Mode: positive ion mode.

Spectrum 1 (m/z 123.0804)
55.0184 (2, C3H3O+ (loss of C5H8)), 55.0546 (2, C4H7+ (loss of C4H4O)), 56.9652 (7), 65.0386 (1, C5H5+ (loss of C3H6O)), 67.0546 (17, C5H7+ (loss of C3H4O)), 70.0128 (5), 72.9373 (14), 77.0700 (2), 79.0181 (24, C5H3O+ (loss of C3H8)), 79.0545 (6, C6H7+ (loss of C2H4O)), 80.0496 (8), 81.0333 (2, C5H5O+ (loss of C3H6)), 81.0700 (19, C6H9+ (loss of C2H2O)), 82.0138 (2), 88.0232 (12), 90.9477 (3), 95.0492 (15, C6H7O+ (loss of C2H4)), 95.0855 (12, C7H11+ (loss of CO)), 96.0444 (2), 97.0075 (6), 100.0244 (11), 105.0700 (2, C8H9+ (loss of H2O)), 108.0568 (2), 118.0350 (3), 123.0803 (100, C8H11O+ precursor)
Likely formula C8H10O ([M+H]+, ion C8H11O+). Estimated probability 0.98. Retention 232 s.

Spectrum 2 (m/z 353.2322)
55.0548 (30, C4H7+), 69.0701 (11, C5H9+), 71.0858 (22, C5H11+), 75.9637 (6), 79.0544 (6, C6H7+), 81.0698 (5, C6H9+), 82.0387 (5), 83.0494 (29, C5H7O+), 91.0540 (14, C7H7+), 93.0699 (13, C7H9+), 99.0804 (12, C6H11O+), 101.0598 (96, C5H9O2+), 111.0441 (100, C6H7O2+), 117.0703 (7, C9H9+), 119.0856 (27, C9H11+), 129.0544 (41, C6H9O3+), 143.0862 (7, C11H11+), 147.0655 (8, C6H11O4+), 173.1320 (8, C13H17+), 181.0862 (11, C10H13O3+), 185.0957 (6, C13H13O+), 189.1641 (9, C14H21+), 191.1431 (7, C13H19O+), 203.1062 (6), 255.2080 (6), 317.2113 (10, C20H29O3+ (loss of 2 H2O))
Ion formula C20H33O5+; adduct and structure open. Estimated probability 1.00. Retention 232 s.

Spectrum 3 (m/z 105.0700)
51.0235 (1), 53.0391 (6, C4H5+ (loss of C4H4)), 58.0656 (2), 60.0813 (3), 64.9276 (1), 79.0544 (24, C6H7+ (loss of C2H2)), 95.0492 (3), 97.0075 (3), 103.0542 (18), 105.0699 (100, C8H9+ precursor)
Ion formula C8H9+; adduct and structure open. Estimated probability 1.00. Retention 236 s.

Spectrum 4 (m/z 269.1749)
55.0548 (10, C4H7+), 57.0340 (36, C3H5O+), 67.0546 (76, C5H7+), 69.0702 (34, C5H9+), 79.0544 (35, C6H7+), 81.0701 (100, C6H9+), 83.0858 (27, C6H11+), 91.0543 (9, C7H7+), 93.0700 (81, C7H9+), 95.0857 (29, C7H11+), 97.0649 (27, C6H9O+), 99.0806 (5, C6H11O+), 105.0701 (6, C8H9+), 107.0854 (60, C8H11+), 109.0652 (5, C7H9O+), 111.0804 (7, C7H11O+), 113.0954 (5, C7H13O+), 117.0699 (8, C9H9+), 121.1012 (32, C9H13+), 131.0858 (22, C10H11+), 133.1013 (25, C10H13+), 135.1165 (17, C10H15+), 149.1325 (64, C11H17+), 159.1172 (51, C12H15+), 177.1271 (8, C12H17O+ (loss of C3H8O3)), 195.1380 (10, C12H19O2+ (loss of C3H6O2)), 269.1749 (48, C15H25O4+ precursor)
Ion formula C15H25O4+; adduct and structure open. Estimated probability 1.00. Retention 246 s.

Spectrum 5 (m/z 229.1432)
55.0547 (2), 57.0340 (12, C3H5O+), 60.0812 (13), 62.0430 (2), 67.0546 (62, C5H7+), 69.0474 (2), 81.0699 (4, C6H9+), 83.0857 (5, C6H11+), 85.0648 (2), 95.0856 (5, C7H11+), 109.1012 (100, C8H13+), 111.0804 (4), 119.0859 (5, C9H11+), 127.0324 (49), 137.0958 (5, C9H13O+ (loss of C3H8O3)), 155.1062 (4), 173.1175 (28, C9H17O3+ (loss of C3H4O)), 186.1055 (21), 229.1425 (35, C12H21O4+ precursor)
Likely formula C12H20O4 ([M+H]+, ion C12H21O4+). Estimated probability 0.94. Retention 248 s.

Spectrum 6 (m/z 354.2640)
50.9189 (3), 53.0106 (2), 55.0546 (3), 60.0449 (5, C2H6NO+), 67.0545 (3), 69.0700 (5, C5H9+), 71.0858 (14, C5H11+), 79.0544 (3), 81.0701 (5, C6H9+), 93.0701 (13, C7H9+), 95.0862 (3), 99.0805 (13, C6H11O+), 105.0699 (6, C8H9+), 109.1009 (4, C8H13+), 121.1011 (6, C9H13+), 133.1018 (4), 149.0961 (4), 151.1125 (3), 161.1330 (4, C12H17+), 185.1324 (4), 209.0559 (4), 244.9879 (3), 259.2061 (5, C18H27O+ (loss of C2H9NO3)), 276.2318 (25, C18H30NO+ (loss of C2H6O3)), 277.2158 (19, C18H29O2+ (loss of C2H7NO2)), 278.1722 (4), 294.2425 (100, C18H32NO2+ (loss of C2H4O2)), 336.2533 (7, C20H34NO3+ (loss of H2O)), 354.2635 (39, C20H36NO4+ precursor)
Ion formula C20H36NO4+; adduct and structure open. Estimated probability 1.00. Retention 249 s.

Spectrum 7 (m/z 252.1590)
55.0184 (11, C3H3O+), 55.0547 (2, C4H7+), 81.0697 (2, C6H9+), 83.0856 (2, C6H11+), 84.9604 (1), 93.0701 (1), 95.0489 (1), 96.0808 (7, C6H10N+), 111.0804 (30, C7H11O+), 136.0755 (5, C8H10NO+), 140.0703 (2, C7H10NO2+), 142.0861 (7, C7H12NO2+), 168.0656 (2, C8H10NO3+ (loss of C6H12)), 168.9534 (1), 177.8504 (1), 187.9172 (2), 188.1422 (1), 193.0630 (1), 205.9288 (1), 206.1540 (13, C13H20NO+ (loss of CH2O2)), 211.2657 (1), 234.1485 (12, C14H20NO2+ (loss of H2O)), 252.1593 (100, C14H22NO3+ precursor)
Likely formula C14H21NO3 ([M+H]+, ion C14H22NO3+). Estimated probability 0.81. Retention 255 s.

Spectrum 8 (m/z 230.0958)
60.0814 (33, C3H10N+), 67.0548 (27, C5H7+), 81.0704 (5, C6H9+), 83.0860 (7, C6H11+), 86.0061 (6, C3H4NS+), 107.0495 (6, C7H7O+), 109.1016 (31, C8H13+), 127.0325 (100, C5H7N2S+), 186.1058 (55, C8H16N3S+ (loss of CO2)), 230.0972 (19, C9H16N3O2S+ precursor)
Ion formula C9H16N3O2S+; adduct and structure open. Estimated probability 1.00. Retention 259 s.

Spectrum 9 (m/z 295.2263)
55.0184 (23, C3H3O+), 55.0548 (17, C4H7+), 67.0546 (40, C5H7+), 69.0702 (34, C5H9+), 71.0859 (17, C5H11+), 79.0544 (25, C6H7+), 81.0700 (52, C6H9+), 83.0857 (24, C6H11+), 91.0543 (20, C7H7+), 93.0699 (53, C7H9+), 95.0491 (19, C6H7O+), 95.0856 (60, C7H11+), 97.0649 (24, C6H9O+), 97.1012 (22, C7H13+), 99.0803 (15, C6H11O+), 105.0699 (19, C8H9+), 107.0857 (31, C8H11+), 109.1012 (32, C8H13+), 111.0805 (48, C7H11O+), 119.0854 (24, C9H11+), 121.1012 (30, C9H13+), 123.0804 (39, C8H11O+), 125.0961 (20, C8H13O+), 133.1014 (26, C10H13+), 135.1169 (31, C10H15+), 137.0961 (42, C9H13O+), 139.1117 (17, C9H15O+), 147.1165 (24, C11H15+), 149.1328 (17, C11H17+), 151.1117 (35, C10H15O+), 161.1326 (16, C12H17+), 165.1273 (28, C11H17O+), 249.2208 (26, C17H29O+ (loss of CH2O2)), 259.2050 (18, C18H27O+ (loss of 2 H2O)), 277.2159 (100, C18H29O2+ (loss of H2O)), 295.2262 (91, C18H31O3+ precursor)
Ion formula C18H31O3+; adduct and structure open. Estimated probability 1.00. Retention 263 s.

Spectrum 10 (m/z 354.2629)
67.0545 (7, C5H7+), 79.0547 (9, C6H7+), 81.0698 (6, C6H9+), 84.9940 (5), 93.0700 (8, C7H9+), 107.0857 (10, C8H11+), 145.1014 (9, C11H13+), 147.1165 (7, C11H15+), 159.1166 (5, C12H15+), 161.1304 (5), 259.2061 (8, C18H27O+ (loss of C2H9NO3)), 276.2325 (21, C18H30NO+ (loss of C2H6O3)), 294.2433 (100, C18H32NO2+ (loss of C2H4O2)), 336.2531 (7, C20H34NO3+ (loss of H2O)), 354.2670 (23, C20H36NO4+ precursor)
Ion formula C20H36NO4+; adduct and structure open. Estimated probability 0.99. Retention 281 s.

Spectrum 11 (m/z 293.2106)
55.0546 (4), 56.9725 (3), 67.0545 (17, C5H7+), 71.0859 (22, C5H11+), 79.0543 (5, C6H7+), 81.0337 (4), 81.0703 (14, C6H9+), 91.0544 (5, C7H7+), 93.0698 (14, C7H9+), 95.0491 (21, C6H7O+), 95.0857 (15, C7H11+), 99.0806 (8, C6H11O+), 109.1012 (4, C8H13+), 119.0856 (4, C9H11+), 121.0648 (6, C8H9O+), 121.1011 (7, C9H13+), 149.0962 (7, C10H13O+), 151.1116 (100, C10H15O+), 157.1030 (4), 163.1109 (7, C11H15O+), 165.1275 (4, C11H17O+), 177.1285 (13), 191.1419 (4), 248.7623 (4), 262.2272 (4), 275.1999 (19, C18H27O2+ (loss of H2O)), 293.2103 (74, C18H29O3+ precursor)
Ion formula C18H29O3+; adduct and structure open. Estimated probability 1.00. Retention 283 s.

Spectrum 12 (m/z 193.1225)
58.0655 (35), 67.0545 (16, C5H7+), 70.9578 (7), 71.0133 (7, C3H3O2+), 74.0728 (6), 79.0544 (31, C6H7+), 81.0336 (99, C5H5O+), 81.0700 (15, C6H9+), 83.0853 (8, C6H11+), 83.9307 (7), 91.0542 (38, C7H7+), 93.0702 (15, C7H9+), 95.0491 (35, C6H7O+ (loss of C6H10O)), 95.0856 (10, C7H11+ (loss of C5H6O2)), 99.0803 (7, C6H11O+ (loss of C6H6O)), 104.8657 (7), 105.0698 (40, C8H9+ (loss of C4H8O2)), 107.0491 (14, C7H7O+ (loss of C5H10O)), 107.0858 (9, C8H11+ (loss of C4H6O2)), 111.9683 (52), 111.9843 (8), 118.0728 (9), 119.0855 (31, C9H11+ (loss of C3H6O2)), 128.9854 (9), 129.9788 (13), 131.0852 (8, C10H11+ (loss of C2H6O2)), 132.0894 (9), 133.0646 (32, C9H9O+ (loss of C3H8O)), 133.1014 (17, C10H13+ (loss of C2H4O2)), 135.0441 (100, C8H7O2+ (loss of C4H10)), 146.9728 (19), 147.0809 (11, C10H11O+ (loss of C2H6O)), 147.1167 (15, C11H15+ (loss of CH2O2)), 169.9903 (31), 175.1114 (26, C12H15O+ (loss of H2O)), 193.1217 (75, C12H17O2+ precursor)
Ion formula C12H17O2+; adduct and structure open. Estimated probability 0.98. Retention 284 s.

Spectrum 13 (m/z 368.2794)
60.0448 (6, C2H6NO+), 67.0546 (5, C5H7+), 69.0702 (3), 71.0859 (8, C5H11+), 79.0544 (5, C6H7+), 81.0699 (8, C6H9+), 83.0855 (2), 91.0541 (2), 93.0700 (9, C7H9+), 95.0854 (5, C7H11+), 97.1011 (3), 99.0803 (9, C6H11O+), 105.0698 (3), 107.0855 (7, C8H11+), 109.1011 (4), 119.0854 (3), 121.1013 (5, C9H13+), 125.0960 (3), 133.1010 (3), 135.1167 (4, C10H15+), 138.1276 (4), 147.1167 (4, C11H15+), 149.1323 (3), 151.1116 (3), 161.1326 (4), 163.1118 (3), 259.2058 (7, C18H27O+), 276.2319 (16, C18H30NO+ (loss of C3H8O3)), 277.2144 (11), 291.2318 (11, C19H31O2+ (loss of C2H7NO2)), 306.2419 (4), 308.2580 (100, C19H34NO2+ (loss of C2H4O2)), 309.2648 (6), 318.2430 (3), 350.2695 (7, C21H36NO3+ (loss of H2O)), 368.2794 (33, C21H38NO4+ precursor)
Ion formula C21H38NO4+; adduct and structure open. Estimated probability 1.00. Retention 287 s.

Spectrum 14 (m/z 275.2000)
55.0183 (2, C3H3O+), 57.0704 (2, C4H9+), 59.9625 (2), 67.0547 (5, C5H7+), 69.0701 (3, C5H9+), 71.0860 (2, C5H11+), 79.0546 (4, C6H7+), 81.0699 (7, C6H9+), 82.0835 (2), 91.0543 (12, C7H7+), 93.0699 (3, C7H9+), 95.0856 (3, C7H11+), 105.0701 (15, C8H9+), 119.0856 (14, C9H11+), 131.0856 (5, C10H11+), 133.1009 (16, C10H13+), 145.1008 (5, C11H13+), 147.1166 (38, C11H15+), 149.0960 (3, C10H13O+), 159.1176 (4, C12H15+), 161.0968 (2, C11H13O+), 177.1271 (2, C12H17O+ (loss of C6H10O)), 179.1066 (12, C11H15O2+ (loss of C7H12)), 188.8058 (3), 201.1640 (5, C15H21+ (loss of C3H6O2)), 208.8834 (4), 226.8942 (12), 252.8732 (4), 257.1899 (5, C18H25O+ (loss of H2O)), 275.2000 (100, C18H27O2+ precursor)
Ion formula C18H27O2+; adduct and structure open. Estimated probability 1.00. Retention 290 s.

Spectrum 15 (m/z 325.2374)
55.0183 (25, C3H3O+), 55.0549 (8, C4H7+), 57.0464 (4), 57.9955 (5), 66.0223 (4), 69.0702 (6, C5H9+), 80.9639 (5), 83.0859 (5, C6H11+), 94.0898 (4), 98.8821 (5), 109.0650 (7, C7H9O+), 111.0805 (100, C7H11O+), 119.9093 (5), 121.1013 (10, C9H13+), 139.1121 (9, C9H15O+), 149.0961 (8, C10H13O+), 233.9000 (7), 234.7887 (5), 261.8936 (23), 307.2272 (11, C19H31O3+ (loss of H2O))
Best ion formula, uncertain: C19H33O4+. Estimated probability 0.73. Retention 298 s.

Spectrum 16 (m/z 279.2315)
55.0547 (9, C4H7+), 57.0704 (27, C4H9+), 67.0546 (77, C5H7+), 69.0702 (27, C5H9+), 71.0858 (5, C5H11+), 79.0547 (7, C6H7+), 81.0701 (100, C6H9+), 83.0856 (6, C6H11+), 85.1014 (20, C6H13+), 91.0544 (6, C7H7+), 93.0699 (29, C7H9+), 95.0856 (89, C7H11+), 96.0887 (5), 97.0651 (8, C6H9O+), 107.0855 (26, C8H11+), 109.1013 (54, C8H13+), 113.0961 (29, C7H13O+), 119.0853 (10, C9H11+), 121.1010 (23, C9H13+), 123.1164 (35, C9H15+), 125.0955 (7, C8H13O+), 127.1121 (7, C8H15O+), 133.1014 (22, C10H13+), 135.0805 (5, C9H11O+), 135.1166 (11, C10H15+), 136.8888 (4), 137.1327 (8, C10H17+), 145.1016 (9, C11H13+), 147.1170 (11, C11H15+), 149.1325 (9, C11H17+), 151.1112 (5, C10H15O+), 159.1188 (7), 161.1326 (5, C12H17+), 255.8816 (9), 261.2226 (7), 279.2315 (100, C18H31O2+ precursor)
Ion formula C18H31O2+; adduct and structure open. Estimated probability 1.00. Retention 303 s.

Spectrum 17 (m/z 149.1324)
53.0390 (1), 55.0184 (1), 55.0547 (4, C4H7+ (loss of C7H10)), 57.9351 (1), 65.0389 (1), 67.0545 (17, C5H7+ (loss of C6H10)), 69.0702 (9, C5H9+ (loss of C6H8)), 71.9295 (3), 72.9372 (1), 79.0544 (17, C6H7+ (loss of C5H10)), 81.0700 (55, C6H9+ (loss of C5H8)), 82.0733 (1), 83.0856 (3, C6H11+ (loss of C5H6)), 89.9398 (9), 91.0541 (5, C7H7+ (loss of C4H10)), 93.0699 (53, C7H9+ (loss of C4H8)), 95.0854 (6, C7H11+ (loss of C4H6)), 98.9613 (1), 105.0699 (3, C8H9+ (loss of C3H8)), 107.0492 (5), 107.0856 (50, C8H11+ (loss of C3H6)), 107.9062 (1), 107.9505 (13), 108.0889 (3), 113.9635 (1), 116.9718 (8), 121.0286 (3), 121.0644 (3), 121.1012 (21, C9H13+ (loss of C2H4)), 125.9609 (10), 130.9664 (15), 131.0857 (1), 149.1326 (100, C11H17+ precursor)
Ion formula C11H17+; adduct and structure open. Estimated probability 1.00. Retention 306 s.

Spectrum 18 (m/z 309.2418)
55.0548 (15, C4H7+), 67.0546 (36, C5H7+), 69.0702 (34, C5H9+), 71.0858 (33, C5H11+), 79.0544 (26, C6H7+), 81.0700 (49, C6H9+), 83.0857 (16, C6H11+), 85.1013 (19, C6H13+), 91.0542 (14, C7H7+), 93.0699 (45, C7H9+), 95.0492 (13, C6H7O+), 95.0856 (47, C7H11+), 97.0649 (17, C6H9O+), 97.1012 (19, C7H13+), 99.0805 (27, C6H11O+), 105.0699 (19, C8H9+), 107.0855 (36, C8H11+), 109.1012 (24, C8H13+), 113.0961 (18, C7H13O+), 119.0854 (16, C9H11+), 121.1012 (23, C9H13+), 123.0804 (41, C8H11O+), 125.0961 (23, C8H13O+), 133.1013 (17, C10H13+), 135.1168 (40, C10H15+), 137.0962 (12, C9H13O+), 147.1167 (18, C11H15+), 149.1326 (13, C11H17+), 151.1117 (31, C10H15O+), 153.1275 (12, C10H17O+), 161.1326 (21, C12H17+), 165.1275 (28, C11H17O+), 179.1431 (13, C12H19O+), 259.2061 (15), 277.2158 (100, C18H29O2+ (loss of CH4O)), 309.2420 (31, C19H33O3+ precursor)
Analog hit: FA 18:3;O | [M+H]+ | delta +14.0157 | +CH2. Ion C19H33O3+, neutral C19H32O3. Most simply one more CH2 (methylated form or homolog), position undetermined. The scaffold is a hypothesis. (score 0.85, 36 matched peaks). Retention 306 s.

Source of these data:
Organism: Mus musculus
Instrument: Q Exactive
Preparation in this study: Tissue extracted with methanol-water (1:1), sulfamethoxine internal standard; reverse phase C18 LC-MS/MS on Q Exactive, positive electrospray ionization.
Run details: sex: female; material: kidney; method: C18 reverse phase, positive ESI, Q Exactive; extract: methanol-water (1:1)
Dataset: ABX 3D Mouse Plates 17-21
Accession: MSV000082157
